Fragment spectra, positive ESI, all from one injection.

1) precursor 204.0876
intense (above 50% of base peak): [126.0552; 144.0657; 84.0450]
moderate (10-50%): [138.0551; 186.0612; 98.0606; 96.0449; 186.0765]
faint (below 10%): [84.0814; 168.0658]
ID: The ion is C8H14NO5+. Likely class: Organooxygen compounds. It comes off at 0.3 min.
Fragment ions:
  m/z 84.0450 C4H6NO+
  m/z 84.0814 C5H10N+
  m/z 96.0449 C5H6NO+
  m/z 98.0606 C5H8NO+
  m/z 126.0552 C6H8NO2+ (C2H6O3 lost)
  m/z 138.0551 C7H8NO2+ (CH6O3 lost)
  m/z 144.0657 C6H10NO3+ (C2H4O2 lost)
  m/z 168.0658 C8H10NO3+ (2 H2O lost)
  m/z 186.0765 C8H12NO4+ (H2O lost)

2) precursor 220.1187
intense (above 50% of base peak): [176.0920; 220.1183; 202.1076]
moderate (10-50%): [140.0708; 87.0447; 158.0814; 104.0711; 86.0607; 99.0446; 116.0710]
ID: Likely formula C9H17NO5 ([M+H]+, ion C9H18NO5+). It comes off at 0.3 min.
Fragment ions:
  m/z 86.0607 C4H8NO+
  m/z 87.0447 C4H7O2+
  m/z 99.0446 C5H7O2+
  m/z 104.0711 C4H10NO2+
  m/z 116.0710 C5H10NO2+
  m/z 140.0708 C7H10NO2+ (C2H8O3 lost)
  m/z 158.0814 C7H12NO3+ (C2H6O2 lost)
  m/z 176.0920 C7H14NO4+ (C2H4O lost)
  m/z 202.1076 C9H16NO4+ (H2O lost)
  m/z 220.1183 precursor

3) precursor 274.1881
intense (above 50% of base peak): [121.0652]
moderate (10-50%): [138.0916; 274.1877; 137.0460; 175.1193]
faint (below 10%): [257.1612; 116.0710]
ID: Likely formula C11H23N5O3 ([M+H]+, ion C11H24N5O3+). Likely class: Carboxylic acids and derivatives. It comes off at 0.4 min.
Fragment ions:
  m/z 116.0710 C5H10NO2+
  m/z 121.0652 C8H9O+
  m/z 137.0460 C5H5N4O+
  m/z 138.0916 C8H12NO+
  m/z 175.1193 C6H15N4O2+ (C5H9NO lost)
  m/z 257.1612 C11H21N4O3+ (NH3 lost)
  m/z 274.1877 precursor

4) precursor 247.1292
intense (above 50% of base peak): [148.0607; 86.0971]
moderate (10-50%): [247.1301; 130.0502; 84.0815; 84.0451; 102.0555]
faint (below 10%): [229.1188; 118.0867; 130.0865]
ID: Likely formula C10H18N2O5 ([M+H]+, ion C10H19N2O5+). Likely class: Carboxylic acids and derivatives. It comes off at 0.4 min.
Fragment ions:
  m/z 84.0451 C4H6NO+
  m/z 84.0815 C5H10N+
  m/z 86.0971 C5H12N+
  m/z 102.0555 C4H8NO2+
  m/z 118.0867 C5H12NO2+
  m/z 130.0502 C5H8NO3+
  m/z 130.0865 C6H12NO2+
  m/z 148.0607 C5H10NO4+ (C5H9NO lost)
  m/z 229.1188 C10H17N2O4+ (H2O lost)
  m/z 247.1301 precursor

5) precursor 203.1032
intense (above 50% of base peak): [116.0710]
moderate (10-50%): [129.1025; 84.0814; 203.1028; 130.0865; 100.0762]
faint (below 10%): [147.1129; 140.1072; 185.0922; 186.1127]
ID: Likely formula C8H14N2O4 ([M+H]+, ion C8H15N2O4+). Likely class: Carboxylic acids and derivatives. It comes off at 0.4 min.
Chance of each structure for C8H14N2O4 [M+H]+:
  Ser-Pro, NC(CO)C(=O)N1CCCC1C(=O)O: 49%
  other: 51%
Fragment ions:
  m/z 84.0814 C5H10N+
  m/z 100.0762 C5H10NO+
  m/z 116.0710 C5H10NO2+ (C3H5NO2 lost)
  m/z 129.1025 C6H13N2O+ (C2H2O3 lost)
  m/z 130.0865 C6H12NO2+ (C2H3NO2 lost)
  m/z 147.1129 C6H15N2O2+ (C2O2 lost)
  m/z 185.0922 C8H13N2O3+ (H2O lost)
  m/z 203.1028 precursor

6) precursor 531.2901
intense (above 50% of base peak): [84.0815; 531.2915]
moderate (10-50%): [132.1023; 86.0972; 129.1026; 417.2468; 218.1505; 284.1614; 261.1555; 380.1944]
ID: Best formula C21H38N8O8 as [M+H]+; not identified further. It comes off at 0.4 min.
Fragment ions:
  m/z 84.0815 C5H10N+
  m/z 86.0972 C5H12N+
  m/z 129.1026 C6H13N2O+
  m/z 132.1023 C6H14NO2+
  m/z 218.1505 C9H20N3O3+
  m/z 261.1555 C10H21N4O4+
  m/z 380.1944 C17H26N5O5+
  m/z 417.2468 C17H33N6O6+
  m/z 531.2915 precursor

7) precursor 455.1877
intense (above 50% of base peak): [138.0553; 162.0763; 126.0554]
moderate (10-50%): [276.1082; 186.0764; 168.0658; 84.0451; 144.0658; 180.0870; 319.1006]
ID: [M+H]+ of C17H30N2O12: (NAG)(MUR)-None, CC(=O)NC1C(OC2C(CO)OC(O)C(N)C2OC(C)C(=O)O)OC(CO)C(O)C1O, or an isomer much like it. Likely class: Organooxygen compounds. It comes off at 0.4 min.
Fragment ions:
  m/z 84.0451 C4H6NO+
  m/z 126.0554 C6H8NO2+
  m/z 138.0553 C7H8NO2+
  m/z 144.0658 C6H10NO3+
  m/z 162.0763 C6H12NO4+
  m/z 168.0658 C8H10NO3+
  m/z 180.0870 C6H14NO5+
  m/z 186.0764 C8H12NO4+
  m/z 276.1082 C11H18NO7+
  m/z 319.1006 C8H19N2O11+

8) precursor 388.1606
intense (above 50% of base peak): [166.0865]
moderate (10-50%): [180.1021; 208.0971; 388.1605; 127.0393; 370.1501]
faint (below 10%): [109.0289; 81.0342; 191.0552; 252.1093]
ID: The ion is C17H26NO9+. It comes off at 0.4 min.
Fragment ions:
  m/z 81.0342 C5H5O+
  m/z 109.0289 C6H5O2+
  m/z 127.0393 C6H7O3+
  m/z 166.0865 C9H12NO2+
  m/z 180.1021 C10H14NO2+
  m/z 191.0552 C7H11O6+
  m/z 208.0971 C11H14NO3+
  m/z 252.1093 C9H18NO7+
  m/z 370.1501 C17H24NO8+ (H2O lost)
  m/z 388.1605 precursor

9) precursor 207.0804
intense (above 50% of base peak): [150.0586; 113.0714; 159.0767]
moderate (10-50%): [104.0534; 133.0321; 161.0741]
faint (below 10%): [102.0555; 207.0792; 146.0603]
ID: Level 2: Glycyl-dl-methionine | C7H14N2O3S | [M+H]+ | CSCCC(NC(=O)CN)C(=O)O No standard was run, so an isomer is possible. Class: Organic acids and derivatives > Carboxylic acids and derivatives. It comes off at 0.5 min.
Fragment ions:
  m/z 102.0555 C4H8NO2+
  m/z 104.0534 C4H10NS+
  m/z 113.0714 C5H9N2O+ (C2H6O2S lost)
  m/z 133.0321 C5H9O2S+ (C2H6N2O lost)
  m/z 150.0586 C5H12NO2S+ (C2H3NO lost)
  m/z 159.0767 C6H11N2O3+ (CH4S lost)
  m/z 161.0741 C6H13N2OS+ (CH2O2 lost)
  m/z 207.0792 precursor

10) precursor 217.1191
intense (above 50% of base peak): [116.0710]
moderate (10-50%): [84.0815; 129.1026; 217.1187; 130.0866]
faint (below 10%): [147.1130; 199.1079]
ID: Likely formula C9H16N2O4 ([M+H]+, ion C9H17N2O4+). Likely class: Carboxylic acids and derivatives. It comes off at 0.5 min.
Fragment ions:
  m/z 84.0815 C5H10N+
  m/z 116.0710 C5H10NO2+
  m/z 129.1026 C6H13N2O+ (C3H4O3 lost)
  m/z 130.0866 C6H12NO2+ (C3H5NO2 lost)
  m/z 147.1130 C6H15N2O2+ (C3H2O2 lost)
  m/z 199.1079 C9H15N2O3+ (H2O lost)
  m/z 217.1187 precursor

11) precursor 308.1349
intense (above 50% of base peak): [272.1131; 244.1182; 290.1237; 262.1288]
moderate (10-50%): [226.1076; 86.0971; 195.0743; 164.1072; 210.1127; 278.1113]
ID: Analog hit: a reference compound | CC(C)CC(NC(C=O)C(O)C(O)C(O)CO)C(=O)O | [M+H]+ | delta +13.9793 | +O -H2. Ion C12H22NO8+, neutral C12H21NO8. The formula is firmer than the structure. It comes off at 0.5 min.
Fragment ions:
  m/z 86.0971 C5H12N+
  m/z 164.1072 C10H14NO+
  m/z 210.1127 C11H16NO3+ (CH6O5 lost)
  m/z 226.1076 C11H16NO4+ (CH6O4 lost)
  m/z 244.1182 C11H18NO5+ (CH2O2 + H2O lost)
  m/z 262.1288 C11H20NO6+ (CH2O2 lost)
  m/z 272.1131 C12H18NO6+ (2 H2O lost)
  m/z 290.1237 C12H20NO7+ (H2O lost)

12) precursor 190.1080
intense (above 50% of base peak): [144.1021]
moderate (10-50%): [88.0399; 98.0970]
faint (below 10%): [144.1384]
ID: The ion is C8H16NO4+. Likely class: Carboxylic acids and derivatives. It comes off at 0.5 min.
Fragment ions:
  m/z 88.0399 C3H6NO2+
  m/z 98.0970 C6H12N+ (C2H4O4 lost)
  m/z 144.1021 C7H14NO2+ (CH2O2 lost)

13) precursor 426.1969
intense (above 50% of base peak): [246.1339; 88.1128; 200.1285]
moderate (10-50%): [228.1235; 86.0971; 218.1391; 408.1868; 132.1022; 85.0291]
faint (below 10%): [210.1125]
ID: The ion is C17H32NO11+. It comes off at 0.5 min.
Fragment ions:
  m/z 85.0291 C4H5O2+
  m/z 86.0971 C5H12N+
  m/z 88.1128 C5H14N+
  m/z 132.1022 C6H14NO2+
  m/z 200.1285 C10H18NO3+
  m/z 210.1125 C11H16NO3+
  m/z 218.1391 C10H20NO4+
  m/z 228.1235 C11H18NO4+
  m/z 246.1339 C11H20NO5+
  m/z 408.1868 C17H30NO10+ (H2O lost)

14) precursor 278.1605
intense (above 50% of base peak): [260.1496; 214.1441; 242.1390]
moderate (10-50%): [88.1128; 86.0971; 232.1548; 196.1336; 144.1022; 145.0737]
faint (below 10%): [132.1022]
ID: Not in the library, but it fragments like a known compound (CC(C)CC(NC(C=O)C(O)C(O)C(O)CO)C(=O)O) offset by -15.9949 = -O. So [M+H]+ of C12H23NO6. Treat the relationship as a lead only. It comes off at 0.6 min.
Fragment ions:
  m/z 86.0971 C5H12N+
  m/z 132.1022 C6H14NO2+
  m/z 196.1336 C11H18NO2+ (CH6O4 lost)
  m/z 214.1441 C11H20NO3+ (CH2O2 + H2O lost)
  m/z 232.1548 C11H22NO4+ (CH2O2 lost)
  m/z 242.1390 C12H20NO4+ (2 H2O lost)
  m/z 260.1496 C12H22NO5+ (H2O lost)

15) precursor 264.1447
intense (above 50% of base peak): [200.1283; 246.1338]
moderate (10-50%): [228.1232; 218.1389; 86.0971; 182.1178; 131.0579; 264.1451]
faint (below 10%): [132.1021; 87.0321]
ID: Level 3: related to the [M+H]+ ion of a known compound, CC(C)CC(NC(C=O)C(O)C(O)C(O)CO)C(=O)O, with -CH2O (-30.0106 Da). So [M+H]+ of C11H21NO6. The scaffold is a hypothesis. It comes off at 0.6 min.
Fragment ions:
  m/z 86.0971 C5H12N+
  m/z 132.1021 C6H14NO2+
  m/z 182.1178 C10H16NO2+ (CH6O4 lost)
  m/z 200.1283 C10H18NO3+ (CH2O2 + H2O lost)
  m/z 218.1389 C10H20NO4+ (CH2O2 lost)
  m/z 228.1232 C11H18NO4+ (2 H2O lost)
  m/z 246.1338 C11H20NO5+ (H2O lost)
  m/z 264.1451 precursor

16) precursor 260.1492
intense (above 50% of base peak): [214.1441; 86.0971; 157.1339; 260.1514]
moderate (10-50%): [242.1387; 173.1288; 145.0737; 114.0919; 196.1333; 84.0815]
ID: The ion is C12H22NO5+. Likely class: Carboxylic acids and derivatives. Co-elutes with scan 14, which gives this ion as a fragment: possibly formed in the source. It comes off at 0.6 min.
Fragment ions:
  m/z 84.0815 C5H10N+
  m/z 86.0971 C5H12N+
  m/z 114.0919 C6H12NO+
  m/z 196.1333 C11H18NO2+ (CH2O2 + H2O lost)
  m/z 214.1441 C11H20NO3+ (CH2O2 lost)
  m/z 242.1387 C12H20NO4+ (H2O lost)
  m/z 260.1514 precursor

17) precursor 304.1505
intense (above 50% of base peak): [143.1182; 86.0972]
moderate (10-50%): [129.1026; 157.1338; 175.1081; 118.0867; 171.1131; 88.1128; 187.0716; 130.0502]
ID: Likely formula C12H21N3O6 ([M+H]+, ion C12H22N3O6+). It comes off at 0.6 min.
Chance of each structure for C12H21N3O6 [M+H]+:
  Gly-Ile-Asp, CCC(C)C(NC(=O)CN)C(=O)NC(CC(=O)O)C(=O)O: 10%
  Gly-Leu-Asp, CC(C)CC(NC(=O)CN)C(=O)NC(CC(=O)O)C(=O)O: 6%
  other: 84%
Fragment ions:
  m/z 86.0972 C5H12N+
  m/z 88.1128 C5H14N+
  m/z 118.0867 C5H12NO2+
  m/z 129.1026 C6H13N2O+
  m/z 130.0502 C5H8NO3+
  m/z 143.1182 C7H15N2O+
  m/z 157.1338 C8H17N2O+
  m/z 171.1131 C8H15N2O2+
  m/z 175.1081 C7H15N2O3+
  m/z 187.0716 C7H11N2O4+

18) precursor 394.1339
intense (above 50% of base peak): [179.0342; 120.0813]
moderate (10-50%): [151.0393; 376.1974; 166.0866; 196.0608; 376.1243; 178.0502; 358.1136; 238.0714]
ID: The ion is C15H24NO11+. It comes off at 0.6 min.
Fragment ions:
  m/z 120.0813 C8H10N+
  m/z 151.0393 C8H7O3+
  m/z 166.0866 C9H12NO2+
  m/z 178.0502 C9H8NO3+
  m/z 179.0342 C9H7O4+
  m/z 196.0608 C9H10NO4+
  m/z 358.1136 C15H20NO9+ (2 H2O lost)
  m/z 376.1243 C15H22NO10+ (H2O lost)

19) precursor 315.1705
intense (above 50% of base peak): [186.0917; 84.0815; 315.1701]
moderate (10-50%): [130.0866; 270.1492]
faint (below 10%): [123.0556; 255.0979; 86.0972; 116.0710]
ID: The ion is C18H23N2O3+. It comes off at 0.7 min.
Fragment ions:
  m/z 84.0815 C5H10N+
  m/z 86.0972 C5H12N+
  m/z 116.0710 C5H10NO2+
  m/z 123.0556 C6H7N2O+
  m/z 130.0866 C6H12NO2+
  m/z 186.0917 C12H12NO+
  m/z 270.1492 C17H20NO2+ (CH3NO lost)
  m/z 315.1701 precursor

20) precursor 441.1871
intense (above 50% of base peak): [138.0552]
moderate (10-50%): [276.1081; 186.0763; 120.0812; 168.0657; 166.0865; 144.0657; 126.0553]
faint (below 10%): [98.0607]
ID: Likely formula C20H28N2O9 ([M+H]+, ion C20H29N2O9+). It comes off at 0.7 min.
Fragment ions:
  m/z 98.0607 C5H8NO+
  m/z 120.0812 C8H10N+
  m/z 126.0553 C6H8NO2+
  m/z 138.0552 C7H8NO2+
  m/z 144.0657 C6H10NO3+
  m/z 166.0865 C9H12NO2+
  m/z 168.0657 C8H10NO3+
  m/z 186.0763 C8H12NO4+
  m/z 276.1081 C11H18NO7+

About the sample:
Sample origin: Mus musculus
Mass spectrometer: Q Exactive
Preparation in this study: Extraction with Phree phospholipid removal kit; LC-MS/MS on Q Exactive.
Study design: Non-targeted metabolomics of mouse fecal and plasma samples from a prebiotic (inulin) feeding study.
Material: feces
Treatment: inulin prebiotic
Extract: Phree phospholipid removal kit
Project: Plasma and Fecal Samples
Tags: metabolomics, plasma
